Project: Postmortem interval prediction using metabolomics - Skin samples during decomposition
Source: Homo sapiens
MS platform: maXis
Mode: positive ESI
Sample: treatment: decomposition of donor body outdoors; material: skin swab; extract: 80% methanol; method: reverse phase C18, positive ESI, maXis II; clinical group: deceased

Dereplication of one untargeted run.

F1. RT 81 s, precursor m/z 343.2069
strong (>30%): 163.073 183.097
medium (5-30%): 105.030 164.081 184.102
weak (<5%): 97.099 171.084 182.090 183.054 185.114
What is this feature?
The ion is C16H32NaO6+. Confidence 0.97.

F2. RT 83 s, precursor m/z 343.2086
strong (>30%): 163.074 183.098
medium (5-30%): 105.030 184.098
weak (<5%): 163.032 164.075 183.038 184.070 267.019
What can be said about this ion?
The ion is C16H32NaO6+. Confidence 0.97.

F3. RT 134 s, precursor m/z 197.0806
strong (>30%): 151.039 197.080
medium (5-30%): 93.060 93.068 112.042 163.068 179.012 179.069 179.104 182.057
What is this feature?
Main product ions: 179.069 C10H11O3+, 151.039 C8H7O3+. Ion C10H13O4+, likely [M+H]+ of C10H12O4; structure open. Confidence 0.93.
Candidates for C10H12O4 [M+H]+, with the chance of each: 6-(3-hydroxypropyl)-1,3-benzodioxol-5-ol, OCCCc1cc2c(cc1O)OCO2: 0.14; beta-Hydroxypropiovanillone, COc1cc(C(=O)CCO)ccc1O: 0.06; 6-(3-hydroxypropyl)-1,3-benzodioxol-4-ol, OCCCc1cc(O)c2c(c1)OCO2: 0.03; none of these: 0.77

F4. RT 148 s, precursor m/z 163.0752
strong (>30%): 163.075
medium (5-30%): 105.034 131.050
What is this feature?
The ion is C10H11O2+. Confidence 0.99.

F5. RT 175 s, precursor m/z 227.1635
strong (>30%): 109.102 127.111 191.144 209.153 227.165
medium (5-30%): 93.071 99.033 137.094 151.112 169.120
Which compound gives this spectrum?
Assigned ions: 209.153 C13H21O2+, 127.111 C8H15O+. Ion C13H23O3+, likely [M+H]+ of C13H22O3; structure open. Confidence 0.90.
